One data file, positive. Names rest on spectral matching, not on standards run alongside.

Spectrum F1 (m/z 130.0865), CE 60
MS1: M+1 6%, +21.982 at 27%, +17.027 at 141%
strong (>30%): 84.0450 [C4H6NO+ loss of C2H6O] 84.0814 [C5H10N+ loss of CH2O2]
medium (5-30%): 56.0503 [C3H6N+ loss of C3H6O2] 71.9300 130.0863 [C6H12NO2+ precursor]
weak (<5%): 70.9426 72.9379 85.0291 85.0482 85.0846 88.9908 107.0012 107.9507 125.9612
Annotation: Composition C6H12NO2+; not identified further. Class: Carboxylic acids and derivatives. Possibly formed in the source. Estimated probability 1.00. Retention 1.4 min.

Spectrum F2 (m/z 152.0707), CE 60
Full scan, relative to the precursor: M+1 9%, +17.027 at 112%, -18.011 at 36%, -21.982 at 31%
strong (>30%): 134.0601 [C8H8NO+ loss of H2O]
medium (5-30%): 53.0395 [C4H5+ loss of C4H5NO2] 65.0394 [C5H5+ loss of C3H5NO2] 79.0550 [C6H7+ loss of C2H3NO2] 80.0502 [C5H6N+ loss of C3H4O2] 81.0580 92.9003 94.0656 [C6H8N+ loss of C2H2O2] 95.0496 [C6H7O+ loss of C2H3NO] 106.0655 [C7H8N+ loss of CH2O2] 124.0758 [C7H10NO+ loss of CO] 152.0706 [C8H10NO2+ precursor]
weak (<5%): 77.0394 96.0814 [C6H10N+ loss of C2O2] 105.0451 123.0682 135.0637
Annotation: Composition C8H10NO2+; not identified further. Estimated probability 1.00. Retention 1.5 min.

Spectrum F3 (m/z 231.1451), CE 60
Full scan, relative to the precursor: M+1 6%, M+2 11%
strong (>30%): 70.0659 [C4H8N+] 126.0914 [C7H12NO+]
medium (5-30%): 56.0503 [C3H6N+] 58.0660 [C3H8N+] 60.0565 68.0502 [C4H6N+] 69.0581 71.0499 [C4H7O+] 72.0816 [C4H10N+] 83.0736 84.0814 [C5H10N+] 86.0606 [C4H8NO+] 128.1068 [C7H14NO+] 130.0975 [C5H12N3O+] 172.0965 231.1456 [C9H19N4O3+ precursor]
weak (<5%): 53.9399 55.0550 59.0485 72.9379 82.0655 83.0497 84.0451 87.0796 97.0765 106.0291 114.1026 196.1069 214.1194
Annotation: Ion C9H19N4O3+, likely [M+H]+ of C9H18N4O3; structure open. Estimated probability 0.89. Retention 1.5 min.
Structure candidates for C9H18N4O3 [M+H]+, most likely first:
- CC(=O)CNC(CCCN=C(N)N)C(=O)O 18%
- something else 82%

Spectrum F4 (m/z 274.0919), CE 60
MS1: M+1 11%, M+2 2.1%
strong (>30%): 121.0286 [C7H5O2+]
medium (5-30%): 53.0394 [C4H5+] 55.0187 [C3H3O+] 56.0503 [C3H6N+] 60.0453 [C2H6NO+] 65.0394 [C5H5+] 67.0550 [C5H7+] 68.0502 [C4H6N+] 69.0343 [C4H5O+] 70.0659 [C4H8N+] 72.9380 79.0550 [C6H7+] 80.0500 [C5H6N+] 81.0342 [C5H5O+] 82.0657 [C5H8N+] 84.0450 [C4H6NO+] 84.0815 [C5H10N+] 94.0656 [C6H8N+] 95.0499 [C6H7O+] 96.0450 [C5H6NO+] 97.0291 [C5H5O2+] 98.0605 [C5H8NO+] 108.0449 [C6H6NO+] 110.0604 [C6H8NO+] 120.0443 [C7H6NO+] 122.0604 [C7H8NO+] 125.0237 [C6H5O3+] 132.0442 [C8H6NO+] 150.0549 [C8H8NO2+] 151.0390 [C8H7O3+] 167.0341 [C8H7O4+] 196.0603 [C9H10NO4+ loss of C2H6O3] 197.0442
weak (<5%): 73.0291 [C3H5O2+] 82.0294 [C4H4NO+] 92.0500 [C6H6N+]
Annotation: Ion C11H16NO7+, likely [M+H-2H2O]+ of C11H19NO9; structure open. Estimated probability 0.89. Retention 1.7 min.
Structure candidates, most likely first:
- N-acetylneuraminate, CC(=O)NC1C(O)CC(O)(C(=O)O)OC1C(O)C(O)CO as [M+H-2H2O]+ 30%
- 5-N-Acetyl-2-deoxy-2,3-didehydro-neuraminic acid, CC(=O)NC1C(O)C=C(C(=O)O)OC1C(O)C(O)CO as [M+H-H2O]+ 21%
- N-acetyl-2,7-anhydro-alpha-neuraminic acid, CC(=O)NC1C(O)CC2(C(=O)O)OC(C(O)CO)C1O2 as [M+H-H2O]+ 4%
- CC(=O)NC1C2CC(O)(OC1C(O)C(O)CO)C(=O)O2 as [M+H-H2O]+ 4%
- something else 41%

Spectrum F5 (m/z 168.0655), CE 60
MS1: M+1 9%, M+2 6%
strong (>30%): 96.0449 [C5H6NO+ loss of C3H4O2] 138.0549 [C7H8NO2+ loss of CH2O]
medium (5-30%): 69.0343 [C4H5O+ loss of C4H5NO2] 126.0550 [C6H8NO2+ loss of C2H2O] 168.0656 [C8H10NO3+ precursor]
weak (<5%): 53.0394 68.0502 [C4H6N+] 70.0659 80.0501 81.0340 82.0656 94.0655 97.0482 98.0605 [C5H8NO+ loss of C3H2O2] 108.0445 122.0603 150.0549
Annotation: Composition C8H10NO3+; not identified further. Estimated probability 1.00. Retention 1.7 min.

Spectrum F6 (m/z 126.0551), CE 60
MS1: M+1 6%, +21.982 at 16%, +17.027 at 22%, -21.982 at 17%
strong (>30%): 84.0450 [C4H6NO+ loss of C2H2O]
medium (5-30%): 53.0395 [C4H5+ loss of C2H3NO2] 53.9398 56.0503 [C3H6N+ loss of C3H2O2] 67.9357 71.9301 72.9379 81.0342 [C5H5O+ loss of CH3NO] 84.9382 84.9604 96.0449 [C5H6NO+ loss of CH2O] 102.9486 107.9507 109.0288 [C6H5O2+ loss of NH3] 109.0401 109.0762 126.0552 [C6H8NO2+ precursor]
weak (<5%): 55.9353 56.9657 57.9356 68.0502 69.0343 70.0660 [C4H8N+ loss of C2O2] 80.0502 81.0453 83.0610 84.0815 89.9405 90.9482 96.0690 97.0289 98.0604 108.0447 120.9587
Annotation: Composition C6H8NO2+; not identified further. Possibly formed in the source. Estimated probability 0.98. Retention 1.8 min.

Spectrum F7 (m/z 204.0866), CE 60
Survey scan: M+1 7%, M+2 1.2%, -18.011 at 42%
strong (>30%): 84.0450 [C4H6NO+] 96.0449 [C5H6NO+] 126.0551 [C6H8NO2+ loss of C2H6O3] 138.0550 [C7H8NO2+ loss of CH6O3]
medium (5-30%): 53.0394 [C4H5+] 55.0187 [C3H3O+] 55.0551 56.0503 [C3H6N+] 60.0452 61.0293 [C2H5O2+] 67.0551 68.0503 [C4H6N+] 69.0343 [C4H5O+] 70.0659 [C4H8N+] 71.0499 72.9379 74.0608 80.0500 [C5H6N+] 81.0342 [C5H5O+] 82.0657 [C5H8N+] 83.0133 [C4H3O2+] 84.0814 85.0654 90.9482 97.0289 [C5H5O2+] 98.0606 [C5H8NO+] 109.0287 [C6H5O2+ loss of C2H9NO3] 112.0760 140.1070 144.0656 [C6H10NO3+ loss of C2H4O2]
weak (<5%): 57.0708 65.0393 99.0445 108.0451 [C6H6NO+ loss of C2H8O4] 149.0232 168.0646
Annotation: N-acetylglucosamine, C8H15NO6, [M+H-H2O]+, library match (level 2). SMILES CC(=O)NC1C(O)OC(CO)C(O)C1O The spectrum does not separate it from N-Acetyl-D-Mannosamine (CC(=O)NC(C=O)C(O)C(O)C(O)CO). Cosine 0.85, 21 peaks. Retention 1.8 min.

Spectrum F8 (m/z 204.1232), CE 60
strong (>30%): 84.0450 [C4H6NO+] 96.0449 [C5H6NO+] 126.0551 [C6H8NO2+ loss of C3H10O2] 138.0549 [C7H8NO2+ loss of C2H10O2]
medium (5-30%): 53.0395 [C4H5+] 55.0187 [C3H3O+] 55.0551 [C4H7+] 55.9352 56.0503 [C3H6N+] 57.0708 [C4H9+] 60.0452 [C2H6NO+] 61.0293 [C2H5O2+] 67.0550 [C5H7+] 68.0503 [C4H6N+] 69.0342 [C4H5O+] 70.0659 [C4H8N+] 71.0499 [C4H7O+] 72.9378 74.0607 [C3H8NO+] 80.0502 [C5H6N+] 81.0342 [C5H5O+] 82.0658 [C5H8N+] 84.0812 [C5H10N+] 85.0653 [C5H9O+] 90.9485 97.0289 [C5H5O2+] 98.0605 [C5H8NO+] 109.0288 [C6H5O2+ loss of C3H13NO2] 112.0760 [C6H10NO+ loss of C3H8O3] 140.1071 [C8H14NO+ loss of CH2O2 + H2O] 144.0656 [C6H10NO3+ loss of C3H8O] 149.0236 168.0654 204.1230 [C9H18NO4+ precursor]
weak (<5%): 72.0816 [C4H10N+] 99.0444 [C5H7O2+]
Annotation: Composition C9H18NO4+; not identified further. Estimated probability 0.98. Retention 1.8 min.
Structure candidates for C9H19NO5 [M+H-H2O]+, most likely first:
- 3,4,5,6-tetrahydroxy-2-(propan-2-ylamino)hexanal, CC(C)NC(C=O)C(O)C(O)C(O)CO 6%
- 6-(hydroxymethyl)-3-(propan-2-ylamino)oxane-2,4,5-triol, CC(C)NC1C(O)OC(CO)C(O)C1O 4%
- something else 90%

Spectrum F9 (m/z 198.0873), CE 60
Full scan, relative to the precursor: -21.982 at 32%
strong (>30%): 110.0717 [C5H8N3+ loss of C3H4O3]
medium (5-30%): 56.0503 68.0500 70.0658 72.9378 83.0611 [C4H7N2+] 90.9481 93.0452 [C5H5N2+] 95.0610 [C5H7N2+] 112.0395 112.0511 130.9646 152.0821 [C7H10N3O+ loss of CH2O2] 156.0767 [C6H10N3O2+ loss of C2H2O] 198.0880 [C8H12N3O3+ precursor]
weak (<5%): 51.9407 62.9465 67.9357 80.0500 104.0119 108.0447 108.9587
Annotation: Tentative: N-Acetylhistidine (C8H11N3O3, [M+H]+), C(C)(=O)NC(Cc1c[nH]cn1)C(=O)O, or a close isomer. Class: Carboxylic acids and derivatives. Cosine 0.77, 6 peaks. Retention 1.9 min.

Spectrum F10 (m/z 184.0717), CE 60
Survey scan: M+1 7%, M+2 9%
strong (>30%): 68.0503 [C4H6N+] 96.0449 [C5H6NO+ loss of C2H4N2O2] 112.0397 [C5H6NO2+ loss of C2H4N2O] 116.9722 138.0662 [C6H8N3O+ loss of CH2O2] 140.0341 [C6H6NO3+ loss of CH4N2] 184.0724 [C7H10N3O3+ precursor]
medium (5-30%): 55.0187 [C3H3O+] 56.9430 57.0456 [C2H5N2+] 57.9357 58.9435 69.0090 [C2HN2O+] 70.0659 [C4H8N+] 72.9378 83.0135 [C4H3O2+] 114.0553 [C5H8NO2+ loss of C2H2N2O] 114.9565 117.9801 137.0471 166.0615 [C7H8N3O2+ loss of H2O]
weak (<5%): 60.0453 68.9358 75.9459 83.0246 90.9484 105.0334 110.0719 113.9637 115.9644 131.9747 132.9666 161.9698
Annotation: Ion C7H10N3O3+, likely [M+H]+ of C7H9N3O3; structure open. Estimated probability 0.92. Retention 2.2 min.
Structure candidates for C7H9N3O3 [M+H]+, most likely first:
- Cc1nc(N)[nH]c(=O)c1CC(=O)O 36%
- something else 64%

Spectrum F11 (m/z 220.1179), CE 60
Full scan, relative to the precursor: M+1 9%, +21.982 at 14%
strong (>30%): 57.0708 [C4H9+] 67.0550 [C5H7+] 85.0654 [C5H9O+] 128.1070 [C7H14NO+ loss of C2H4O4] 174.1125 [C8H16NO3+ loss of CH2O2] 220.1177 [C9H18NO5+ precursor]
medium (5-30%): 55.0551 [C4H7+] 55.9352 56.0503 [C3H6N+] 56.9657 57.0345 [C3H5O+] 58.0661 [C3H8N+] 65.0395 [C5H5+] 70.0295 [C3H4NO+] 71.9300 72.0815 [C4H10N+] 72.9378 90.0555 [C3H8NO2+] 90.9037 90.9484 156.1021 [C8H14NO2+ loss of CH2O2 + H2O] 159.9691 202.9748
weak (<5%): 54.9841 71.0499 [C4H7O+] 73.0850 82.0174 84.0811 95.0498 [C6H7O+] 112.9913 142.0869
Annotation: Ion C9H18NO5+, likely [M+H]+ of C9H17NO5; structure open. Class: Carboxylic acids and derivatives. Estimated probability 0.99. Retention 2.6 min.

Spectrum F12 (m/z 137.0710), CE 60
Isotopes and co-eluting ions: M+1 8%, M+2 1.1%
strong (>30%): 95.0609 [C5H7N2+ loss of C2H2O]
medium (5-30%): 68.0502 [C4H6N+ loss of C3H3NO] 109.0763 [C6H9N2+ loss of CO] 137.0714 [C7H9N2O+ precursor]
weak (<5%): 54.0348 96.0639
Annotation: Composition C7H9N2O+; not identified further. Estimated probability 1.00. Retention 2.6 min.

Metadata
Source: Rattus norvegicus
MS platform: Thermo Q Exactive Orbitrap
Preparation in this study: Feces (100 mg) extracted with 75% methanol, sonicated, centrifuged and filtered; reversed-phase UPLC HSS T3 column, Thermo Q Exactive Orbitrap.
Dose: 0.315 g/kg body weight
Time: 2 weeks
Treatment: Rhododendron molle extract
Health: CCl4-induced liver fibrosis
Material: feces
Study: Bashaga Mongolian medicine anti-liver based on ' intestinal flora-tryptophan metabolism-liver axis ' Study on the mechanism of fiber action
